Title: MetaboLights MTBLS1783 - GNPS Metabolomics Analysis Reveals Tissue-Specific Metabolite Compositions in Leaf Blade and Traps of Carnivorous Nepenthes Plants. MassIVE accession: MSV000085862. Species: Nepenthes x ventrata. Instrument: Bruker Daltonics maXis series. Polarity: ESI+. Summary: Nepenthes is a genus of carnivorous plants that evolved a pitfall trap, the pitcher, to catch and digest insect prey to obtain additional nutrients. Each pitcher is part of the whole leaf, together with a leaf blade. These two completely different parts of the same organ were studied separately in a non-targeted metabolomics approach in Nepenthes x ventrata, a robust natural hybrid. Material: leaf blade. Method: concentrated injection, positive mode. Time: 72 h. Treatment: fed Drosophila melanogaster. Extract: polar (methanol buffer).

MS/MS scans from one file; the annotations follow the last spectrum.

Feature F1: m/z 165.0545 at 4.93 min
148.0471/25|147.0446/85 (C9H7O2+ (loss of H2O))|128.9520/8|123.0423/5|119.0479/100 (C8H7O+ (loss of CH2O2))|118.0428/6|108.0735/8|103.0530/20 (C8H7+ (loss of CH2O3))|96.1328/8|92.0573/12|91.0538/36 (C7H7+ (loss of C2H2O3))|89.0371/9|79.0527/10|77.0400/13|75.0222/11|65.0437/19|63.0222/9 (C5H3+ (loss of C4H6O3))|57.0333/7 (C3H5O+ (loss of C6H4O2))|55.9315/5|55.0531/11
Feature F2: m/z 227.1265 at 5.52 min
209.1167/49 (C12H17O3+ (loss of H2O))|192.1104/16|191.1060/39 (C12H15O2+ (loss of 2 H2O))|167.1078/19|167.0721/13|163.1121/35 (C11H15O+ (loss of CH2O2 + H2O))|150.0989/11|149.0959/100 (C10H13O+ (loss of C2H6O3))|147.0777/12|145.0995/30|131.0855/38 (C10H11+ (loss of C2H8O4))|125.0581/9|121.1012/27 (C9H13+ (loss of C3H6O4))|121.0636/29 (C8H9O+ (loss of C4H10O3))|119.0855/28 (C9H11+ (loss of C3H8O4))|117.0717/9|115.0532/12 (C9H7+ (loss of C3H12O4))|107.0842/23|107.0488/14 (C7H7O+ (loss of C5H12O3))|105.0697/23 (C8H9+ (loss of C4H10O4))|105.0423/10|103.0522/10|97.0642/13 (C6H9O+ (loss of C6H10O3))|93.0697/17 (C7H9+ (loss of C5H10O4))|92.0569/12|91.0545/65 (C7H7+ (loss of C5H12O4))|85.0643/55 (C5H9O+ (loss of C7H10O3))|83.0490/14 (C5H7O+ (loss of C7H12O3))|81.0696/11 (C6H9+ (loss of C6H10O4))|79.0542/51 (C6H7+ (loss of C6H12O4))|77.0382/23 (C6H5+ (loss of C6H14O4))|71.0490/9 (C4H7O+ (loss of C8H12O3))|67.0547/46 (C5H7+ (loss of C7H12O4))|65.0385/12 (C5H5+ (loss of C7H14O4))|55.0531/15 (C4H7+ (loss of C8H12O4))|55.0187/20 (C3H3O+ (loss of C9H16O3))
Feature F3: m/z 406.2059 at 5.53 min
228.1314/16|227.1277/100 (C12H19O4+ (loss of C6H13NO5))|210.1214/6|209.1155/37 (C12H17O3+ (loss of C6H15NO6))|197.1179/5|192.1096/5|191.1074/24 (C12H15O2+)|179.0645/4|167.1077/22|167.0710/4|163.1081/10|161.0987/5|155.0688/8|149.0954/18 (C10H13O+)|145.0993/11|145.0486/6 (C6H9O4+)|133.1013/8|131.0841/26|127.0392/9|123.0785/4|121.1020/11 (C9H13+)|121.0641/5 (C8H9O+)|119.0823/7|109.0997/5|108.0514/5|107.0852/10 (C8H11+)|101.0602/4|96.0946/5|95.0470/7|93.0696/14 (C7H9+)|85.0654/23 (C5H9O+)|85.0286/27 (C4H5O2+)|81.0687/5 (C6H9+)|71.0477/7|69.0709/4|61.0281/5 (C2H5O2+)
Feature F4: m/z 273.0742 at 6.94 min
273.0748/7 (C15H13O5+ (precursor))|163.0389/4 (C9H7O3+ (loss of C6H6O2))|153.0526/3|153.0177/5 (C7H5O4+ (loss of C8H8O))|147.0440/7 (C9H7O2+ (loss of C6H6O3))|128.0602/2|124.0467/11|123.0798/2|123.0435/100 (C7H7O2+ (loss of C8H6O3))|115.0529/2|111.0078/3|105.0333/5 (C7H5O+ (loss of C8H8O4))|97.9375/2|95.0510/3|77.0381/12 (C6H5+ (loss of C9H8O5))
Feature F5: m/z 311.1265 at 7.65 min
311.1238/15 (C19H19O4+ (precursor))|280.1060/13|279.0977/30|264.0836/10|252.1100/15|251.1064/100 (C17H15O2+ (loss of C2H4O2))|250.0955/9|247.0748/19 (C17H11O2+ (loss of C2H8O2))|231.0829/8|221.0604/10 (C15H9O2+ (loss of C4H10O2))|220.0885/12 (C16H12O+•)|219.0783/61|218.0716/25 (C16H10O+•)|207.0822/19|192.0893/12|191.0835/48|190.0778/26 (C15H10+•)|189.0701/36 (C15H9+ (loss of C4H10O4))|189.0209/8|187.0747/21 (C12H11O2+ (loss of C7H8O2))|179.0877/10|172.0486/8|166.0730/11|165.0686/17 (C13H9+ (loss of C6H10O4))|163.0556/13|161.0609/25|152.0587/8|138.0650/9|137.0598/85 (C8H9O2+ (loss of C11H10O2))|134.0352/8|133.0647/10 (C9H9O+ (loss of C10H10O3))|122.0355/8|115.0531/11 (C9H7+ (loss of C10H12O4))|109.0646/12 (C7H9O+)|105.0714/11|73.9523/8
Feature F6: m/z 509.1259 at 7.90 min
509.1310/12 (C23H25O13+ (precursor))|439.0024/5|389.2574/4|377.0526/3|348.1366/6|348.0805/16|347.0753/100 (C17H15O8+ (loss of C6H10O5))|346.9995/2|332.0513/19 (C16H12O8+•)|331.9554/4|331.0406/17|330.0997/3|317.0316/6|315.0450/4|314.0425/7|313.0358/5|309.0497/6|303.0419/4|298.0388/3|297.0370/7 (C16H9O6+)|289.0326/13 (C14H9O7+)|284.0221/3|265.0411/4 (C5H13O12+)|258.0583/2|245.0387/4|205.0468/3|178.0966/4|166.9939/4|165.9839/3|165.0526/2|153.0150/8|123.0433/4 (C7H7O2+)|85.0460/5
Feature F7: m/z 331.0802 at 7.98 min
331.0805/100 (C17H15O7+ (precursor))|316.0579/10 (C16H12O7+•)|315.0488/9 (C16H11O7+ (loss of CH4))|299.0544/5 (C16H11O6+ (loss of CH4O))|298.0468/7 (C16H10O6+•)|297.0392/6 (C16H9O6+ (loss of CH6O))|287.0556/6 (C15H11O6+ (loss of C2H4O))|285.0394/2 (C15H9O6+ (loss of C2H6O))|273.0382/2 (C14H9O6+ (loss of C3H6O))|271.0582/4|270.0531/15 (C15H10O5+•)|269.0406/3|258.0539/3|253.0473/3 (C15H9O4+ (loss of C2H6O3))|242.0609/6|241.0510/7|229.0472/3|225.0547/7 (C14H9O3+ (loss of C3H6O4))|224.0490/4|214.0610/6|213.0551/14 (C13H9O3+ (loss of C4H6O4))|203.0347/5 (C11H7O4+ (loss of C6H8O3))|197.0589/4 (C13H9O2+ (loss of C4H6O5))|196.0512/4 (C13H8O2+•)|187.0701/2|186.0672/8 (C12H10O2+•)|185.0601/5 (C12H9O2+ (loss of C5H6O5))|179.0350/8|171.0420/3|168.0567/2 (C12H8O+•)|158.0711/6|157.0654/4 (C11H9O+ (loss of C6H6O6))|153.0205/3|147.0422/3|137.0227/7 (C7H5O3+ (loss of C10H10O4))|135.0447/3 (C8H7O2+ (loss of C9H8O5))
Feature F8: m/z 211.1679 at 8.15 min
193.1570/11 (C13H21O+ (loss of H2O))|175.1475/12 (C13H19+ (loss of 2 H2O))|151.1487/12 (C11H19+ (loss of C2H4O2))|151.1127/16|149.1305/7|137.0958/15 (C9H13O+ (loss of C4H10O))|135.1172/46 (C10H15+ (loss of C3H8O2))|134.1048/5|133.1009/13 (C10H13+ (loss of C3H10O2))|123.1172/8 (C9H15+ (loss of C4H8O2))|123.0802/26 (C8H11O+ (loss of C5H12O))|121.1020/11 (C9H13+ (loss of C4H10O2))|119.0856/10|113.0934/6|110.1055/5|109.1009/100 (C8H13+ (loss of C5H10O2))|109.0645/8 (C7H9O+ (loss of C6H14O))|107.0855/7 (C8H11+ (loss of C5H12O2))|105.0711/8|99.0802/9 (C6H11O+ (loss of C7H12O))|97.1026/5|95.0852/28 (C7H11+ (loss of C6H12O2))|95.0478/11|93.0695/7 (C7H9+ (loss of C6H14O2))|91.0537/11 (C7H7+ (loss of C6H16O2))|83.0862/8 (C6H11+ (loss of C7H12O2))|83.0496/14 (C5H7O+ (loss of C8H16O))|81.0698/25 (C6H9+ (loss of C7H14O2))|79.0544/10 (C6H7+ (loss of C7H16O2))|71.0493/10 (C4H7O+ (loss of C9H16O))|69.0699/27 (C5H9+ (loss of C8H14O2))|69.0335/18 (C4H5O+ (loss of C9H18O))|67.0555/20|59.0498/5 (C3H7O+ (loss of C10H16O))|55.0541/39 (C4H7+ (loss of C9H16O2))|45.0327/12 (C2H5O+ (loss of C11H18O))
Feature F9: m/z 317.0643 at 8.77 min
317.0663/100 (C16H13O7+ (precursor))|302.0443/3|285.0346/7|274.0497/5|259.1604/3|257.0484/3|246.0508/3 (C13H10O5+•)|245.0447/6 (C13H9O5+ (loss of C3H4O2))|230.0548/3|228.0485/3|227.0348/2 (C13H7O4+ (loss of C3H6O3))|217.0497/23 (C12H9O4+ (loss of C4H4O3))|203.0297/4|201.0803/5|201.0552/2 (C12H9O3+ (loss of C4H4O4))|200.0457/5 (C12H8O3+•)|194.0177/3|190.0648/3|190.0267/3 (C10H6O4+•)|179.0340/3 (C9H7O4+ (loss of C7H6O3))|175.0359/5|163.1550/4|155.0175/3|153.0183/31 (C7H5O4+ (loss of C9H8O3))|151.0368/3|149.0226/4 (C8H5O3+ (loss of C8H8O4))|147.0111/3|126.0718/5|116.0613/3 (C9H8+•)|111.0106/3|108.0182/3|97.0263/4|94.0400/4|92.0267/7|68.9983/4|53.0626/3
Feature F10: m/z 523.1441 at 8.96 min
425.2120/8|363.1010/13|362.0947/12|361.0900/100 (C18H17O8+ (loss of C6H10O5))|360.0974/9|346.0657/36 (C17H14O8+•)|345.0670/9 (C10H17O13+ (loss of C14H10))|343.0985/11|331.0421/26 (C16H11O8+ (loss of C8H16O5))|328.1081/6|328.0569/11 (C17H12O7+•)|328.0365/9|322.0861/9|313.0584/14|307.1517/6 (C17H23O5+)|303.0450/34|301.0715/14 (C16H13O6+)|293.0102/6|270.9728/12|269.1548/6|267.0904/8|192.0392/7|166.0839/15|152.0385/9|118.0389/10
Feature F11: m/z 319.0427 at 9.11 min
317.2123/7|273.0406/5|271.0208/4|264.0274/9|258.9711/5|231.1411/7|231.0329/7|215.1433/7|215.0569/10|213.0211/7|204.0396/7|194.0128/5|193.0150/25|189.0186/15|188.8891/4|154.0229/15|153.0185/100 (C7H5O4+ (loss of C8H6O4))|152.9631/6|147.0071/14|131.0855/6|123.0517/6|121.0513/5|120.9333/7|109.0272/6 (C6H5O2+)|105.0323/13 (C7H5O+)|93.0343/7 (C6H5O+)|68.9976/8 (C3HO2+)|67.0183/6 (C4H3O+)
Feature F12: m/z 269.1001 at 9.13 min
252.0908/8|251.0913/54 (C13H15O5+ (loss of H2O))|236.0688/5|233.0804/6 (C13H13O4+ (loss of 2 H2O))|224.1014/9|223.0958/60 (C12H15O4+ (loss of CH2O2))|221.0426/12 (C11H9O5+ (loss of C2H8O))|219.0662/21|204.0386/6|203.0684/5|193.0488/12 (C10H9O4+ (loss of C3H8O2))|191.0690/100 (C11H11O3+ (loss of C2H6O3))|176.0462/27 (C10H8O3+•)|175.0367/10|173.0583/5 (C11H9O2+ (loss of C2H8O4))|165.0517/7|159.0453/8|158.0378/10|148.0521/11 (C9H8O2+•)|147.0450/11|137.0563/7|135.0412/11|131.0477/21|130.0414/9|120.0551/8|120.0191/4|119.0482/7 (C8H7O+ (loss of C5H10O5))|115.0546/9 (C9H7+ (loss of C4H10O6))|109.0636/6 (C7H9O+ (loss of C6H8O5))|105.0338/4 (C7H5O+ (loss of C6H12O5))|103.0539/10 (C8H7+ (loss of C5H10O6))|102.0461/9|91.0542/10 (C7H7+ (loss of C6H10O6))|89.0535/4|77.0384/14 (C6H5+ (loss of C7H12O6))|55.0542/5 (C4H7+)
Feature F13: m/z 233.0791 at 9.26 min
192.0733/13|191.0704/100 (C11H11O3+ (loss of C2H2O))|176.0482/25|174.0658/5|173.0584/9 (C11H9O2+ (loss of C2H4O2))|168.9693/5|164.0811/3|158.0669/3|157.0672/3|155.0637/3|148.0516/7|147.0444/7 (C9H7O2+ (loss of C4H6O2))|146.0737/4|145.0637/8 (C10H9O+ (loss of C3H4O3))|144.0563/2|130.0397/8|129.0454/3|128.0575/4|127.0554/16|121.0319/6|119.0619/3|117.0692/10 (C9H9+ (loss of C4H4O4))|116.0627/3|115.0545/12 (C9H7+ (loss of C4H6O4))|111.0445/3|107.0495/3|103.0565/3|101.0373/3|91.0546/3|85.8766/3|83.0130/3|79.0539/5 (C6H7+ (loss of C7H6O4))|75.0299/5|71.0129/3
Feature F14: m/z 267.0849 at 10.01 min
267.0866/100 (C13H15O6+ (precursor))|252.0638/46 (C12H12O6+•)|249.0738/23 (C13H13O5+ (loss of H2O))|234.0518/20 (C12H10O5+•)|219.0592/18|218.0568/21 (C12H10O4+•)|217.0485/47 (C12H9O4+ (loss of CH6O2))|209.0737/25|208.0720/80 (C11H12O4+•)|206.0585/12|204.0093/14|193.0493/45 (C10H9O4+ (loss of C3H6O2))|189.0541/34 (C11H9O3+ (loss of C2H6O3))|185.0202/14|175.0396/13 (C10H7O3+ (loss of C3H8O3))|163.0736/24|163.0392/16 (C9H7O3+ (loss of C4H8O3))|159.0435/55 (C10H7O2+ (loss of C3H8O4))|153.0537/13 (C8H9O3+ (loss of C5H6O3))|149.0227/20 (C8H5O3+ (loss of C5H10O3))|148.0128/12|147.0456/25|137.0202/32|135.0423/17|133.0649/13 (C9H9O+ (loss of C4H6O5))|131.0527/18|119.0475/47|118.0413/24 (C8H6O+•)|116.0627/25 (C9H8+•)|115.0529/15|106.0363/13|105.0323/15 (C7H5O+ (loss of C6H10O5))|104.0616/19 (C8H8+•)|95.0487/13 (C6H7O+ (loss of C7H8O5))|93.0680/18|69.0330/14 (C4H5O+ (loss of C9H10O5))
Feature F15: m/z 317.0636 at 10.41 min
317.0652/100 (C16H13O7+ (precursor))|304.0388/4|303.0477/8 (C15H11O7+ (loss of CH2))|302.0396/52 (C15H10O7+•)|301.0350/62 (C15H9O7+ (loss of CH4))|298.0461/5|285.0449/6|274.0448/5|257.0457/8|245.0438/13 (C13H9O5+ (loss of C3H4O2))|229.8484/5|229.0455/21|228.0354/10|225.1638/5|221.1199/5|211.0379/5 (C13H7O3+ (loss of C3H6O4))|200.0451/11 (C12H8O3+•)|194.0505/4|193.0168/10|192.0440/6|189.1257/4|189.0528/8|176.0444/6|166.0259/6|153.0194/11|150.0310/7 (C8H6O3+•)|148.0804/5|137.0232/18 (C7H5O3+ (loss of C9H8O4))|136.0149/6|126.0310/7 (C6H6O3+•)|121.1005/10|121.0612/8|111.0782/4|108.0205/7 (C6H4O2+•)|93.0707/5|81.0321/8
Feature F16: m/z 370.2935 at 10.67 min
370.2964/100 (C21H40NO4+ (precursor))|353.0984/4|351.1052/4|310.1086/4|291.0471/5|264.0793/6|250.0966/4|239.0278/6|234.0685/7|216.0806/7|208.0694/6|207.0578/5|203.9968/7|198.0643/5|195.0585/6|189.0686/5|187.0793/6|179.0684/9|178.0749/9|167.0672/4|125.1212/4|123.1163/15 (C9H15+)|121.0634/6|107.0485/6 (C7H7O+)|106.0708/7|103.0527/6|98.0938/5|97.1005/5 (C7H13+)|82.0784/4|81.0698/22 (C6H9+)|78.9902/6|72.0811/53 (C4H10N+)|69.0711/7|67.0558/5
Feature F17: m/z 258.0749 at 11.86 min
258.0768/21 (C14H12NO4+ (precursor))|244.0644/9|226.0504/19 (C13H8NO3+ (loss of CH4O))|199.0604/10|198.0555/100 (C12H8NO2+ (loss of C2H4O2))|182.1223/9|171.0600/10|170.0588/12 (C11H8NO+ (loss of C3H4O3))|169.0493/9 (C8H9O4+ (loss of C6H3N))|168.0423/7|159.1154/8|155.0625/10|155.0455/7|143.0798/5|143.0459/10|142.0643/21 (C10H8N+ (loss of C4H4O4))|140.0450/6|131.0497/5 (C9H7O+ (loss of C5H5NO3))|130.0316/10|128.0575/9|116.0648/10|116.0473/7|115.0532/69 (C9H7+ (loss of C5H5NO4))|98.8742/11|88.0401/8 (C3H6NO2+ (loss of C11H6O2))
Feature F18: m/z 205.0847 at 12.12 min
205.0863/59 (C12H13O3+ (precursor))|191.0661/15|190.0630/100 (C11H10O3+•)|189.0543/19 (C11H9O3+ (loss of CH4))|188.0612/4|177.0904/16 (C11H13O2+ (loss of CO))|175.0395/8 (C10H7O3+ (loss of C2H6))|174.0685/24|173.0591/9 (C11H9O2+ (loss of CH4O))|172.0532/6|162.0669/11 (C10H10O2+•)|161.0602/15 (C10H9O2+ (loss of C2H4O))|159.0800/6 (C11H11O+ (loss of CH2O2))|157.0423/5|155.0612/19|149.0597/7 (C9H9O2+ (loss of C3H4O))|147.0435/48 (C9H7O2+ (loss of C3H6O))|146.0668/5|145.0642/32 (C10H9O+ (loss of C2H4O2))|144.0564/7|133.0271/4 (C8H5O2+ (loss of C4H8O))|132.0519/7|131.0473/11|129.0683/4|129.0335/5 (C9H5O+ (loss of C3H8O2))|128.0628/4|121.0301/10|119.0506/5|117.0701/8 (C9H9+ (loss of C3H4O3))|116.0615/23 (C9H8+•)|115.0538/33 (C9H7+ (loss of C3H6O3))|103.0525/6|91.0543/26 (C7H7+ (loss of C5H6O3))|89.0409/7|77.0373/9|65.0386/6 (C5H5+ (loss of C7H8O3))

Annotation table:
F1 (165.0545): Composition C9H9O3+; not identified further. Likely class: Cinnamic acids and derivatives.
F2 (227.1265): Composition C12H19O4+; not identified further. Likely class: Fatty Acyls.
F3 (406.2059): Formula C18H28O9, ion [M+NH4]+. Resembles 12:4+3O fatty acyl hexoside (O=C(O)CC1CCC(=O)C1CC=CCCOC1OC(CO)C(O)C(O)C1O) but not peak for peak; possibly an isomer. Class: Fatty Acyls.
F4 (273.0742): Composition C15H13O5+; not identified further.
F5 (311.1265): Composition C19H19O4+; not identified further.
F6 (509.1259): Ion C23H25O13+, likely [M+H]+ of C23H24O13; structure open.
F7 (331.0802): Composition C17H15O7+; not identified further.
F8 (211.1679): Ion C13H23O2+, likely [M+H]+ of C13H22O2; structure open.
F9 (317.0643): Composition C16H13O7+; not identified further.
F10 (523.1441): Composition C24H27O13+; not identified further. Likely class: Flavonoids.
F11 (319.0427): Composition C15H11O8+; not identified further.
F12 (269.1001): Ion C13H17O6+, likely [M+H]+ of C13H16O6; structure open.
F13 (233.0791): Ion C13H13O4+, likely [M+H]+ of C13H12O4; structure open.
F14 (267.0849): Tentative composition C13H15O6+.
F15 (317.0636): Composition C16H13O7+; not identified further.
F16 (370.2935): Composition C21H40NO4+; not identified further.
F17 (258.0749): Ion C14H12NO4+, likely [M+H]+ of C14H11NO4; structure open.
F18 (205.0847): Composition C12H13O3+; not identified further.
